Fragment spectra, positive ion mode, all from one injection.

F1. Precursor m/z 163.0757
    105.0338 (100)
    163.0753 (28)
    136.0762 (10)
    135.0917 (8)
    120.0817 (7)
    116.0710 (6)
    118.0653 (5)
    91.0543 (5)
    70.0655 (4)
C10H11O2+; most likely C10H10O2 as [M+H]+. No structure assigned. (p = 0.91). Observed at 117 s.
Peaks:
91.0543 C7H7+
105.0338 C7H5O+
163.0753 C10H11O2+ precursor
Chance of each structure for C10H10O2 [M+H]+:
15% Allyl benzoate, C=CCOC(=O)c1ccccc1
15% Benzoylacetone, CC(=O)CC(=O)c1ccccc1
9% 1-(7-methoxycyclohepta-1,3,4,6-tetraen-1-yl)ethanone, COC1=CC=C=CC=C1C(C)=O
61% none of these

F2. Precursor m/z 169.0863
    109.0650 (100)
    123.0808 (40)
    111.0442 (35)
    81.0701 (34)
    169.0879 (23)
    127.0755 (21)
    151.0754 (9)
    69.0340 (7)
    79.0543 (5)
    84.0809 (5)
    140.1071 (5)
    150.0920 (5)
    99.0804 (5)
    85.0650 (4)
Composition C9H13O3+; not identified further. (p = 1.00). Observed at 117 s.
Peaks:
69.0340 C4H5O+
79.0543 C6H7+
81.0701 C6H9+
85.0650 C5H9O+
99.0804 C6H11O+
109.0650 C7H9O+
111.0442 C6H7O2+
123.0808 C8H11O+
127.0755 C7H11O2+
151.0754 C9H11O2+
169.0879 C9H13O3+ precursor

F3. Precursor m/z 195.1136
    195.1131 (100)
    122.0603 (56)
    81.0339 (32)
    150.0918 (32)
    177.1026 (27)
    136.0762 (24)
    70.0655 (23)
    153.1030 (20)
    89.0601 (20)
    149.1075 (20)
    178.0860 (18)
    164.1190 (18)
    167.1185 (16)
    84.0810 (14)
Composition C10H15N2O2+; not identified further. (p = 0.97). Observed at 118 s.
Peaks:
70.0655 C4H8N+
81.0339 C5H5O+
84.0810 C5H10N+
122.0603 C7H8NO+
136.0762 C8H10NO+
149.1075 C9H13N2+
150.0918 C9H12NO+
153.1030 C8H13N2O+
167.1185 C9H15N2O+
177.1026 C10H13N2O+
178.0860 C10H12NO2+
195.1131 C10H15N2O2+ precursor

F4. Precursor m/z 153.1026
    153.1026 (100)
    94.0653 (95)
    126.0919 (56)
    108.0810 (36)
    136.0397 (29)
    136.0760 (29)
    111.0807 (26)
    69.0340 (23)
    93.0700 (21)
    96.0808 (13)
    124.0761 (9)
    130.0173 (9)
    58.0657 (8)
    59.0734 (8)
Composition C8H13N2O+; not identified further. (p = 1.00). Observed at 119 s.
Peaks:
58.0657 C3H8N+
69.0340 C4H5O+
93.0700 C7H9+
94.0653 C6H8N+
96.0808 C6H10N+
108.0810 C7H10N+
111.0807 C7H11O+
124.0761 C7H10NO+
126.0919 C7H12NO+
136.0760 C8H10NO+
153.1026 C8H13N2O+ precursor

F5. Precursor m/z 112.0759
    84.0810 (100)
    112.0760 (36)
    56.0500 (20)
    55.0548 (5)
Composition C6H10NO+; not identified further. (p = 1.00). Observed at 121 s.
Peaks:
55.0548 C4H7+
56.0500 C3H6N+
84.0810 C5H10N+
112.0760 C6H10NO+ precursor
Chance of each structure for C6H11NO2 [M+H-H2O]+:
15% Pipecolic acid, O=C(O)C1CCCCN1
7% Nipecotic acid, O=C(O)C1CCCNC1
4% 2-(butylideneamino)acetic acid, CCCC=NCC(=O)O
74% none of these

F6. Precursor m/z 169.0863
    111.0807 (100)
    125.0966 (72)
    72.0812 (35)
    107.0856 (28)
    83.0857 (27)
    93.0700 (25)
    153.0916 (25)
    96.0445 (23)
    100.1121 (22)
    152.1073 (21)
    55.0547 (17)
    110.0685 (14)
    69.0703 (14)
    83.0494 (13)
Composition C9H13O3+; not identified further. (p = 0.99). Observed at 121 s.
Peaks:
55.0547 C4H7+
69.0703 C5H9+
83.0494 C5H7O+
83.0857 C6H11+
93.0700 C7H9+
107.0856 C8H11+
111.0807 C7H11O+
125.0966 C8H13O+

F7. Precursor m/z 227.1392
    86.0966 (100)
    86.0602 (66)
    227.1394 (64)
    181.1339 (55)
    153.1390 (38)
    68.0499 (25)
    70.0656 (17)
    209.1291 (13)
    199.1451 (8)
C11H19N2O3+; most likely C11H18N2O3 as [M+H]+. No structure assigned. (p = 0.96). Observed at 121 s.
Peaks:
68.0499 C4H6N+
70.0656 C4H8N+
86.0602 C4H8NO+
86.0966 C5H12N+
153.1390 C9H17N2+
181.1339 C10H17N2O+
199.1451 C10H19N2O2+
209.1291 C11H17N2O2+
227.1394 C11H19N2O3+ precursor
Chance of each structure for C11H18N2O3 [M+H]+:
27% CC(C)CC1NC(=O)C2C(O)CCN2C1=O
12% cyclo(L-Leu-L-4-Hyp), CC(C)CC1NC(=O)C2CC(O)CN2C1=O
9% cyclo(2-Hydroxy-Pro-Leu), CC(C)CC1NC(=O)C2(O)CCCN2C1=O
6% CCC(C)C1NC(=O)C2C(O)CCN2C1=O
6% CC(C)CC1N=C(O)C2CCC(O)N2C1=O
40% none of these

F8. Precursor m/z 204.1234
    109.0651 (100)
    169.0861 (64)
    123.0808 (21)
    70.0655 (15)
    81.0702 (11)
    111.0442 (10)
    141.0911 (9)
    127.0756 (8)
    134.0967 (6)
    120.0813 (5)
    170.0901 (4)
Composition C9H18NO4+; not identified further. (p = 1.00). Observed at 121 s.
Peaks:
81.0702 C6H9+
109.0651 C7H9O+
111.0442 C6H7O2+
123.0808 C8H11O+
127.0756 C7H11O2+
141.0911 C8H13O2+
169.0861 C9H13O3+

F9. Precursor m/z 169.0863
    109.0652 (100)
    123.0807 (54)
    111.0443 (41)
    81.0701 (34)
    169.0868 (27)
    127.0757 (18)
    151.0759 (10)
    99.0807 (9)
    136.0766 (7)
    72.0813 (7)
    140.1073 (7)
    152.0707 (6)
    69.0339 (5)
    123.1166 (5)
Composition C9H13O3+; not identified further. (p = 1.00). Observed at 122 s.
Peaks:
69.0339 C4H5O+
81.0701 C6H9+
99.0807 C6H11O+
109.0652 C7H9O+
111.0443 C6H7O2+
123.0807 C8H11O+
127.0757 C7H11O2+
151.0759 C9H11O2+
169.0868 C9H13O3+ precursor

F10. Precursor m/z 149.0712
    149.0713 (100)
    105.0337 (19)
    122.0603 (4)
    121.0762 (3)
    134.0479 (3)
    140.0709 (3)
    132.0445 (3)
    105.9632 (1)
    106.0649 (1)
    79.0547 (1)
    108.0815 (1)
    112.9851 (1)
Composition C8H9N2O+; not identified further. (p = 1.00). Observed at 123 s.
Peaks:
79.0547 C6H7+
105.0337 C7H5O+
106.0649 C7H8N+
121.0762 C7H9N2+
122.0603 C7H8NO+
132.0445 C8H6NO+
134.0479 C7H6N2O+•
149.0713 C8H9N2O+ precursor

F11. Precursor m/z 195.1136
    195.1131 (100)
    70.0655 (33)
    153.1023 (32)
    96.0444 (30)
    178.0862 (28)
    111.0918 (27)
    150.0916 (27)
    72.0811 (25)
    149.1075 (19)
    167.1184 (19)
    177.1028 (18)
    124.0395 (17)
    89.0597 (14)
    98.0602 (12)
Composition C10H15N2O2+; not identified further. (p = 0.98). Observed at 123 s.
Peaks:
70.0655 C4H8N+
72.0811 C4H10N+
96.0444 C5H6NO+
98.0602 C5H8NO+
111.0918 C6H11N2+
124.0395 C6H6NO2+
149.1075 C9H13N2+
150.0916 C9H12NO+
153.1023 C8H13N2O+
167.1184 C9H15N2O+
177.1028 C10H13N2O+
178.0862 C10H12NO2+
195.1131 C10H15N2O2+ precursor

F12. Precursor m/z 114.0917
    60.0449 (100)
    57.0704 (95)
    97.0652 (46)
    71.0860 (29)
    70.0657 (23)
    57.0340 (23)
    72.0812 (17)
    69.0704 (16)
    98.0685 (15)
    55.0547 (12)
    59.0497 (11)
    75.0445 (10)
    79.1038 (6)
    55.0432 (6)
Composition C6H12NO+; not identified further. (p = 0.99). Observed at 124 s.
Peaks:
55.0547 C4H7+
57.0340 C3H5O+
57.0704 C4H9+
59.0497 C3H7O+
60.0449 C2H6NO+
69.0704 C5H9+
70.0657 C4H8N+
71.0860 C5H11+
72.0812 C4H10N+
97.0652 C6H9O+

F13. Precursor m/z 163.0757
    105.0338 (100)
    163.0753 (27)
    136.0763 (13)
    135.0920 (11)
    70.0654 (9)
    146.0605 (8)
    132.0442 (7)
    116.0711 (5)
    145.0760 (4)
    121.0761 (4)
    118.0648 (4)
Composition C10H11O2+; not identified further. (p = 1.00). Observed at 124 s.
Peaks:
105.0338 C7H5O+
163.0753 C10H11O2+ precursor
Chance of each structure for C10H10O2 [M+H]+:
27% Benzoylacetone, CC(=O)CC(=O)c1ccccc1
6% Allyl benzoate, C=CCOC(=O)c1ccccc1
67% none of these

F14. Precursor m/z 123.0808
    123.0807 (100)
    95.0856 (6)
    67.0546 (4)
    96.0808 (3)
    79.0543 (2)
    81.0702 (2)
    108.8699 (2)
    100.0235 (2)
C8H11O+; most likely C8H10O as [M+H]+. No structure assigned. (p = 0.97). Observed at 125 s.
Peaks:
67.0546 C5H7+
79.0543 C6H7+
81.0702 C6H9+
95.0856 C7H11+
123.0807 C8H11O+ precursor

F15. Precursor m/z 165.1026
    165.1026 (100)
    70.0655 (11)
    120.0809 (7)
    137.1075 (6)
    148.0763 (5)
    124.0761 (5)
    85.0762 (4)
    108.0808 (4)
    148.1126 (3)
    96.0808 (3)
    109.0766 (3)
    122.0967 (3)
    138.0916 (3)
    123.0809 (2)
Composition C9H13N2O+; not identified further. (p = 0.99). Observed at 126 s.
Peaks:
70.0655 C4H8N+
85.0762 C4H9N2+
96.0808 C6H10N+
108.0808 C7H10N+
109.0766 C6H9N2+
120.0809 C8H10N+
122.0967 C8H12N+
123.0809 C8H11O+
124.0761 C7H10NO+
137.1075 C8H13N2+
138.0916 C8H12NO+
148.0763 C9H10NO+
165.1026 C9H13N2O+ precursor

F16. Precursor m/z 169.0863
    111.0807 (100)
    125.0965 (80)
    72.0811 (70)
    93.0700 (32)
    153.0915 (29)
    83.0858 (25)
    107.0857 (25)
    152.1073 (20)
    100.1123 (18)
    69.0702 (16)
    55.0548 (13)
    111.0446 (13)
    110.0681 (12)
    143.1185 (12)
Composition C9H13O3+; not identified further. (p = 0.99). Observed at 126 s.
Peaks:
55.0548 C4H7+
69.0702 C5H9+
83.0858 C6H11+
93.0700 C7H9+
107.0857 C8H11+
111.0446 C6H7O2+
111.0807 C7H11O+
125.0965 C8H13O+

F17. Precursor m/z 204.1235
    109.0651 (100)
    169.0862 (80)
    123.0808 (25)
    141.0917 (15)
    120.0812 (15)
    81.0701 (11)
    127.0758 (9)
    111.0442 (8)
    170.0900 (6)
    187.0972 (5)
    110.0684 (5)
Composition C9H18NO4+; not identified further. (p = 1.00). Observed at 127 s.
Peaks:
81.0701 C6H9+
109.0651 C7H9O+
111.0442 C6H7O2+
123.0808 C8H11O+
127.0758 C7H11O2+
141.0917 C8H13O2+
169.0862 C9H13O3+
187.0972 C9H15O4+

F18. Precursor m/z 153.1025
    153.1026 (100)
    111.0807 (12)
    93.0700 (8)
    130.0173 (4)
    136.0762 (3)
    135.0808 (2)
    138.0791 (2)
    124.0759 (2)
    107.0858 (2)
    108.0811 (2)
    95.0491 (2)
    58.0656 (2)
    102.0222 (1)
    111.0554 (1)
Composition C8H13N2O+; not identified further. (p = 0.99). Observed at 127 s.
Peaks:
58.0656 C3H8N+
93.0700 C7H9+
95.0491 C6H7O+
108.0811 C7H10N+
111.0554 C5H7N2O+
111.0807 C7H11O+
124.0759 C7H10NO+
136.0762 C8H10NO+
138.0791 C7H10N2O+•
153.1026 C8H13N2O+ precursor

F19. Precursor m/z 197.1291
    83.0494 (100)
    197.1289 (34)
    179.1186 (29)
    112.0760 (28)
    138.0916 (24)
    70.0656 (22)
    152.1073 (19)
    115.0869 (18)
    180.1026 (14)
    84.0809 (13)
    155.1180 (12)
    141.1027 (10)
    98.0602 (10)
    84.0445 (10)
Composition C10H17N2O2+; not identified further. (p = 0.94). Observed at 127 s.
Peaks:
70.0656 C4H8N+
83.0494 C5H7O+
84.0445 C4H6NO+
84.0809 C5H10N+
98.0602 C5H8NO+
112.0760 C6H10NO+
115.0869 C5H11N2O+
138.0916 C8H12NO+
141.1027 C7H13N2O+
152.1073 C9H14NO+
155.1180 C8H15N2O+
179.1186 C10H15N2O+
180.1026 C10H14NO2+
197.1289 C10H17N2O2+ precursor

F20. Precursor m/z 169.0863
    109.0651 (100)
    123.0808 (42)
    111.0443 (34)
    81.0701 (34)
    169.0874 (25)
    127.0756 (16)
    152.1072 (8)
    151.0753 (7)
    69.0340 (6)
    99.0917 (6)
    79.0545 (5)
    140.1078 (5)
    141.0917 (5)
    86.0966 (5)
Composition C9H13O3+; not identified further. (p = 1.00). Observed at 128 s.
Peaks:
69.0340 C4H5O+
79.0545 C6H7+
81.0701 C6H9+
109.0651 C7H9O+
111.0443 C6H7O2+
123.0808 C8H11O+
127.0756 C7H11O2+
141.0917 C8H13O2+
151.0753 C9H11O2+
169.0874 C9H13O3+ precursor

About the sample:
Organism or sample type: Homo sapiens
MS platform: Q Exactive
Study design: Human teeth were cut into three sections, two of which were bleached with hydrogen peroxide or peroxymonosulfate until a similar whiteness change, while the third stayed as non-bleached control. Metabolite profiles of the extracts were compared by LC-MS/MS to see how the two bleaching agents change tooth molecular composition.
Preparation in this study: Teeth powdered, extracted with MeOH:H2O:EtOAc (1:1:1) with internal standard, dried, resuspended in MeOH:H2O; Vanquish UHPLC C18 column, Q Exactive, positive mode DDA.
Material: tooth crown (enamel and dentin)
Method: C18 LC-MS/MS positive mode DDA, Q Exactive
Treatment: hydrogen peroxide bleaching
Project: phase 3 300 human teeth samples
Repository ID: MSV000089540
